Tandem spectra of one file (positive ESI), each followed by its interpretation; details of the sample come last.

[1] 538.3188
81.070 148 C6H9+
95.085 194 C7H11+
97.101 186 C7H13+
107.085 116 C8H11+
109.101 209 C8H13+
121.101 117 C9H13+
126.022 943 C2H8NO3S+
143.086 142 C11H11+
145.101 625 C11H13+
157.101 177 C12H13+
159.117 251 C12H15+
169.101 289 C13H13+
171.117 252 C13H15+
183.117 165 C14H15+
197.132 164 C15H17+
209.132 260 C16H17+
211.148 244 C16H19+
223.148 281 C17H19+
225.164 163 C17H21+
249.163 194 C19H21+
250.111 178 C10H20NO4S+
251.179 604 C19H23+
253.195 218 C19H25+
269.190 416 C19H25O+
279.211 157 C21H27+
295.206 237 C21H27O+
349.289 150 C26H37+
359.274 151 C27H35+
367.299 124
377.284 999 C27H37O+
395.294 789 C27H39O2+
413.305 125
420.221 164
502.298 672
520.308 533
538.321 251 C29H48NO6S+ precursor
Assignment: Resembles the [M+H-H2O]+ spectrum of (((3a,7a)-3,7-dihydroxy-12-oxo-24-oxocholan-24-yl)amino)ethanesulfonic acid (CC(CCC(=O)NCCS(=O)(=O)O)C1CCC2C3C(O)CC4CC(O)CCC4(C)C3CC(=O)C12C, m/z 496.2727); the precursor differs by +C3H6. That gives C29H48NO6S+. The scaffold is a hypothesis. Retention time: 4.4 min.

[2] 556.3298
81.070 122 C6H9+
95.086 137 C7H11+
97.101 171 C7H13+
107.086 122 C8H11+
109.101 182 C8H13+
126.022 938 C2H8NO3S+
143.085 119 C11H11+
145.101 587 C11H13+
157.101 178 C12H13+
159.117 247 C12H15+
169.101 215 C13H13+
171.117 210 C13H15+
173.132 110 C13H17+
183.117 166 C14H15+
195.117 143 C15H15+
197.132 161 C15H17+
211.148 144 C16H19+
223.148 273 C17H19+
225.164 155 C17H21+
249.163 146 C19H21+
250.111 190 C10H20NO4S+
251.179 527 C19H23+
253.196 166 C19H25+
269.189 319 C19H25O+
279.211 162 C21H27+
295.206 226 C21H27O+
349.289 148 C26H37+
359.272 117 C27H35+
367.299 105 C26H39O+
377.284 999 C27H37O+
395.294 836 C27H39O2+
413.304 125 C27H41O3+
420.220 175
502.298 967 C29H44NO4S+ loss of 3 H2O
520.309 767 C29H46NO5S+ loss of 2 H2O
538.319 280 C29H48NO6S+ loss of H2O
Assignment: Ion formula C29H50NO7S+; adduct and structure open. Class: Steroids and steroid derivatives. Retention time: 4.4 min.
Candidates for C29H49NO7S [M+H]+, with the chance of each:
  CC(CCCC(C)C1CCC2C3C(O)CC4CC(=O)CCC4(C)C3CC(O)C12C)C(=O)NCCS(=O)(=O)O (in silico): 0.10
  not listed: 0.90

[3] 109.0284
53.039 185 C4H5+ loss of C2O2
67.055 176
81.034 999 C5H5O+ loss of CO
81.070 84
109.028 286 C6H5O2+ precursor
Assignment: Ion formula C6H5O2+; adduct and structure open. Retention time: 4.6 min.
Candidates, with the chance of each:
  1,4-benzoquinone, O=C1C=CC(=O)C=C1 as [M+H]+: 0.27
  5-Hydroxymethyl-2-furancarboxaldehyde, O=Cc1ccc(CO)o1 as [M+H-H2O]+: 0.10
  1,2-Benzoquinone, O=C1C=CC=CC1=O as [M+H]+: 0.06
  not listed: 0.57

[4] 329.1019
67.054 36 C5H7+
69.070 21 C5H9+
71.049 19 C4H7O+
71.086 14
79.054 20 C6H7+
81.070 51 C6H9+
83.086 23 C6H11+
93.070 32 C7H9+
95.049 19 C6H7O+
95.086 42 C7H11+
97.064 16 C6H9O+
97.101 16
105.070 20 C8H9+
107.085 36 C8H11+
109.101 30
119.085 14 C9H11+
121.100 42
123.080 16 C8H11O+
123.117 15
125.096 17
137.060 14 C8H9O2+
145.101 16 C11H13+
147.081 16 C10H11O+
149.096 22 C10H13O+
159.117 17
167.107 17
268.073 160 C16H12O4+•
275.202 18
283.060 44 C16H11O5+ loss of C2H6O
285.076 34 C16H13O5+ loss of C2H4O
293.211 24
296.068 320 C17H12O5+•
299.056 35 C16H11O6+ loss of C2H6
313.071 21 C17H13O6+ loss of CH4
314.078 231 C17H14O6+•
329.102 999 C18H17O6+ precursor
Assignment: Ion C18H17O6+, likely [M+H]+ of C18H16O6; structure open. Retention time: 4.5 min.

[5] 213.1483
55.055 118 C4H7+
57.034 59 C3H5O+
67.055 604 C5H7+
69.070 234 C5H9+
71.049 76 C4H7O+
79.054 263 C6H7+
81.070 999 C6H9+
83.049 68 C5H7O+
83.086 337 C6H11+
85.065 41 C5H9O+
91.054 186 C7H7+
93.070 685 C7H9+
95.049 55 C6H7O+
95.085 302 C7H11+
97.065 169 C6H9O+
97.101 40 C7H13+
105.070 52 C8H9+
107.085 350 C8H11+
109.101 46 C8H13+
111.080 147 C7H11O+
117.070 142 C9H9+ loss of C3H12O3
121.101 203 C9H13+ loss of C3H8O3
123.117 74 C9H15+ loss of C3H6O3
131.085 140 C10H11+ loss of C2H10O3
133.101 273 C10H13+ loss of C2H8O3
135.117 247 C10H15+ loss of C2H6O3
149.132 468 C11H17+ loss of CH2O2 + H2O
151.112 41 C10H15O+ loss of C2H6O2
157.101 62
159.117 259 C12H15+ loss of 3 H2O
171.117 62
177.127 86 C12H17O+ loss of 2 H2O
195.137 111 C12H19O2+ loss of H2O
Assignment: Ion formula C12H21O3+; adduct and structure open. Retention time: 4.4 min.

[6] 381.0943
69.070 10 C5H9+
70.065 18
81.070 28 C6H9+
93.070 19 C7H9+
95.085 25 C7H11+
105.070 12 C8H9+
107.085 15 C8H11+
109.101 22 C8H13+
111.080 11 C7H11O+
119.085 23 C9H11+
121.065 15 C8H9O+
121.101 20 C9H13+
123.042 41 C5H8NaO2+
123.080 16 C8H11O+
125.096 13 C8H13O+
127.112 25
131.085 11 C10H11+
133.101 17 C10H13+
137.059 10 C8H9O2+
145.101 16 C11H13+
147.117 18 C11H15+
149.096 12 C10H13O+
149.133 24
153.090 11 C9H13O2+
155.107 17
159.117 22 C12H15+
161.132 15
163.112 11 C11H15O+
173.133 12
175.111 14
289.180 15
351.048 208 C17H12NaO7+ loss of C2H6
363.304 11
365.063 17 C18H14NaO7+ loss of CH4
366.071 127 C18H15NaO7+•
381.094 999 C19H18NaO7+ precursor
Assignment: Ion C19H18NaO7+, likely [M+Na]+ of C19H18O7; structure open. Retention time: 4.3 min.

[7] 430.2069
70.065 69
85.029 64 C4H5O2+
89.060 301 C4H9O2+
105.033 88 C7H5O+
113.060 45 C6H9O2+
115.039 162 C5H7O3+
149.060 999 C9H9O2+
168.139 57 C10H18NO+
193.086 115 C11H13O3+
203.091 88 C9H15O5+
244.191 65 C13H26NO3+
247.117 46 C11H19O6+
307.117 43
Assignment: Ion C20H32NO9+, likely [M+NH4]+ of C20H28O9; structure open. Retention time: 4.5 min.
Candidates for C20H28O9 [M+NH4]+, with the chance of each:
  O=C(CCCC(=O)OCCOCCOC(=O)c1ccccc1)OCCOCCO (in silico): 0.11
  not listed: 0.89

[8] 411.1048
381.058 769 C18H14NaO8+ loss of C2H6
396.081 325 C19H17NaO8+•
411.105 999 C20H20NaO8+ precursor
Assignment: Ion C20H20NaO8+, likely [M+Na]+ of C20H20O8; structure open. Retention time: 4.6 min.

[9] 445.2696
70.065 999 C4H8N+
79.054 203 C6H7+
91.054 559 C7H7+
93.034 40 C6H5O+
93.070 626 C7H9+
107.049 41 C7H7O+
115.087 109 C5H11N2O+
116.071 43 C5H10NO2+
119.086 660 C9H11+
121.101 235 C9H13+
131.086 92 C10H11+
137.096 199 C9H13O+
147.080 65 C10H11O+
149.096 884 C10H13O+
165.091 380 C10H13O2+
234.149 407 C14H20NO2+
245.165 260 C15H21N2O+
251.176 87 C14H23N2O2+
263.175 377 C15H23N2O2+
264.159 53 C15H22NO3+
297.181 40 C15H25N2O4+
427.258 69 C25H35N2O4+ loss of H2O
445.269 217 C25H37N2O5+ precursor
Assignment: Best ion formula, uncertain: C25H37N2O5+. Retention time: 4.5 min.

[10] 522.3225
81.070 268 C6H9+
93.070 89 C7H9+
95.086 282 C7H11+
97.101 133
105.070 133 C8H9+
107.086 186 C8H11+
109.101 182 C8H13+
119.086 118 C9H11+
121.101 202 C9H13+
123.117 119 C9H15+
126.022 999 C2H8NO3S+
131.086 151
133.101 172 C10H13+
135.117 127 C10H15+
145.101 220 C11H13+
147.117 198 C11H15+
149.133 101 C11H17+
157.101 129 C12H13+
159.117 431 C12H15+
161.133 307 C12H17+
171.117 116 C13H15+
173.132 266 C13H17+
175.148 159 C13H19+
185.132 107 C14H17+
199.149 154 C15H19+
201.164 101 C15H21+
213.164 150 C16H21+
241.194 92 C18H25+
250.110 143 C10H20NO4S+
253.195 172
255.211 91 C19H27+
271.206 95
361.287 85
379.300 435 C27H39O+
397.310 405 C27H41O2+
504.314 862 C29H46NO4S+ loss of H2O
Assignment: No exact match. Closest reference: taurohyocholic acid, CC(CCC(=O)NCCS(=O)(=O)O)C1CCC2C3C(O)C(O)C4CC(O)CCC4(C)C3CCC12C ([M+H-2H2O]+ 480.2778), shifted by +42.0470 (+C3H6). Ion formula C29H48NO5S+. The formula is firmer than the structure. Retention time: 4.3 min.

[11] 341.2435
55.055 59 C4H7+
57.070 60 C4H9+
70.065 999 C4H8N+
97.101 77 C7H13+
115.087 436 C5H11N2O+
116.071 96 C5H10NO2+
125.096 109 C8H13O+
133.098 47 C5H13N2O2+
154.123 304 C9H16NO+
159.077 59 C6H11N2O3+
167.070 41 C9H11O3+
171.149 55 C9H19N2O+
194.154 70 C12H20NO+
199.145 49 C10H19N2O2+
217.155 361 C10H21N2O3+
239.175 174 C13H23N2O2+
257.186 175 C13H25N2O3+ loss of C5H8O
341.246 184 C18H33N2O4+ precursor
Assignment: Ion formula C18H33N2O4+; adduct and structure open. Class: Carboxylic acids and derivatives. Retention time: 4.4 min.

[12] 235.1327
55.055 121 C4H7+
57.034 96 C3H5O+
67.055 304 C5H7+
79.054 236 C6H7+
81.070 255 C6H9+
91.054 527 C7H7+
93.070 410 C7H9+
95.049 116 C6H7O+
95.086 241 C7H11+
97.064 104 C6H9O+
105.070 672 C8H9+
107.085 347 C8H11+
109.065 146 C7H9O+
109.101 120 C8H13+
117.070 397 C9H9+
119.085 413 C9H11+
121.065 192 C8H9O+
121.101 295 C9H13+
129.070 374 C10H9+
131.085 593 C10H11+
133.065 148 C9H9O+
133.101 997 C10H13+
135.117 128 C10H15+
142.078 547 C11H10+•
147.080 269 C10H11O+ loss of C4H8O2
147.117 213 C11H15+ loss of C3H4O3
149.096 109 C10H13O+ loss of C4H6O2
157.101 292 C12H13+ loss of C2H6O3
161.133 98 C12H17+ loss of C2H2O3
175.112 999 C12H15O+ loss of C2H4O2
175.148 93
193.121 109 C12H17O2+ loss of C2H2O
199.147 100
217.159 139
217.194 121
235.132 773 C14H19O3+ precursor
Assignment: Ion formula C14H19O3+; adduct and structure open. Retention time: 4.5 min.

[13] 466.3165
121.065 999 C8H9O+
180.102 636 C10H14NO2+
280.190 109 C16H26NO3+
352.212 218 C19H30NO5+
466.317 211 C26H44NO6+ precursor
Assignment: Best ion formula, uncertain: C26H44NO6+. Retention time: 4.5 min.

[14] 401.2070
70.065 278 C4H8N+
79.054 133 C6H7+
83.086 125 C6H11+
93.070 381 C7H9+
97.101 70 C7H13+
115.087 162 C5H11N2O+
121.028 834 C7H5O2+
121.101 180 C9H13+
125.096 65 C8H13O+
131.085 62 C10H11+
149.096 999 C10H13O+
190.086 213 C11H12NO2+
217.098 80
218.154 308 C14H20NO+
235.108 116 C12H15N2O3+
235.181 41 C14H23N2O+
245.165 79 C15H21N2O+
263.175 126 C15H23N2O2+
281.186 459 C15H25N2O3+
401.205 87 C22H29N2O5+ precursor
Assignment: Ion C22H29N2O5+, likely [M+H]+ of C22H28N2O5; structure open. Retention time: 4.3 min.

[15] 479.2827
69.070 296 C5H9+
81.070 299 C6H9+
93.070 271 C7H9+
95.086 528 C7H11+
105.070 265 C8H9+
107.086 314 C8H11+
109.101 328 C8H13+
119.086 215 C9H11+
121.065 363 C8H9O+
121.101 170 C9H13+
131.085 231 C10H11+
133.101 294 C10H13+
143.086 321 C11H11+
145.101 493 C11H13+
147.117 208 C11H15+
157.101 321 C12H13+
159.117 348 C12H15+
161.132 132 C12H17+
169.101 203 C13H13+
171.116 256 C13H15+
173.133 224 C13H17+
183.116 191 C14H15+
185.132 231 C14H17+
197.133 219 C15H17+
199.148 187 C15H19+
211.148 221 C16H19+
213.164 134 C16H21+
225.163 360 C17H21+
239.179 157 C18H23+
251.178 164 C19H23+
253.195 220 C19H25+
363.304 543
381.315 999 C27H41O+ loss of H2O4S
399.325 477 C27H43O2+ loss of SO3
461.272 909 C27H41O4S+ loss of H2O
479.280 697 C27H43O5S+ precursor
Assignment: Best ion formula, uncertain: C27H43O5S+. Retention time: 4.3 min.

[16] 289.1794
55.055 47
67.055 76
79.054 57 C6H7+
81.070 88 C6H9+
83.049 105
91.054 55 C7H7+
93.070 72 C7H9+
95.086 69 C7H11+
105.070 62 C8H9+
107.086 64 C8H11+
109.028 84 C6H5O2+
109.065 48 C7H9O+
109.101 59 C8H13+
119.086 99 C9H11+
121.101 72 C9H13+
123.080 69 C8H11O+
127.039 104
131.086 63 C10H11+
133.101 69 C10H13+
135.080 66 C9H11O+
137.060 58 C8H9O2+
145.101 59 C11H13+
147.080 93 C10H11O+
149.096 47 C10H13O+
159.081 113 C11H11O+
159.117 45 C12H15+
161.096 83 C11H13O+
163.075 85 C10H11O2+
165.091 79 C10H13O2+
173.096 58 C12H13O+
187.112 50 C13H15O+
191.106 75
253.159 52 C18H21O+ loss of 2 H2O
261.185 73 C17H25O2+ loss of CO
271.169 162 C18H23O2+ loss of H2O
289.180 999 C18H25O3+ precursor
Assignment: Level 3: related to the [M+H-H2O]+ ion of FA 18:4+1O, CCC=CCC1C(=O)C=CC1CCCCCCCC(=O)O, with +O -H2 (+13.9793 Da). That gives C18H25O3+. Treat the relationship as a lead only. Retention time: 4.4 min.

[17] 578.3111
148.004 999
417.276 108
435.287 88
542.290 130
560.300 95 C29H47NNaO6S+ loss of H2O
578.312 209 C29H49NNaO7S+ precursor
Assignment: Ion C29H49NNaO7S+, likely [M+Na]+ of C29H49NO7S; structure open. Class: Steroids and steroid derivatives. Retention time: 4.4 min.

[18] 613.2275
107.049 50 C7H7O+
131.049 119 C9H7O+
137.060 264 C8H9O2+
151.039 329 C8H7O3+
153.055 43 C8H9O3+
161.060 54 C10H9O2+
163.075 93 C10H11O2+
167.070 635 C9H11O3+
173.060 121 C11H9O2+
177.054 43 C10H9O3+
181.049 676 C9H9O4+
187.075 47 C12H11O2+
191.070 999 C11H11O3+
193.085 44 C11H13O3+
203.070 40 C12H11O3+
205.086 52 C12H13O3+
219.101 51 C13H15O3+
233.081 104 C13H13O4+
235.096 73 C13H15O4+
263.091 146 C14H15O5+
325.105 50
357.132 80
385.128 60 C21H21O7+
387.144 163 C21H23O7+
417.152 108
Assignment: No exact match. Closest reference: HDPP-syringaresinol, COc1cc(C(=O)C(CO)Oc2c(OC)cc(C3OCC4C(c5cc(OC)c(O)c(OC)c5)OCC34)cc2OC)cc(OC)c1O ([M+H]+ 643.2385), shifted by -30.0106 (-CH2O). So [M+H]+ of C32H36O12. The link is tentative. Retention time: 4.3 min.

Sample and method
Source given for the study: environmental samples
Instrument: Q Exactive
Preparation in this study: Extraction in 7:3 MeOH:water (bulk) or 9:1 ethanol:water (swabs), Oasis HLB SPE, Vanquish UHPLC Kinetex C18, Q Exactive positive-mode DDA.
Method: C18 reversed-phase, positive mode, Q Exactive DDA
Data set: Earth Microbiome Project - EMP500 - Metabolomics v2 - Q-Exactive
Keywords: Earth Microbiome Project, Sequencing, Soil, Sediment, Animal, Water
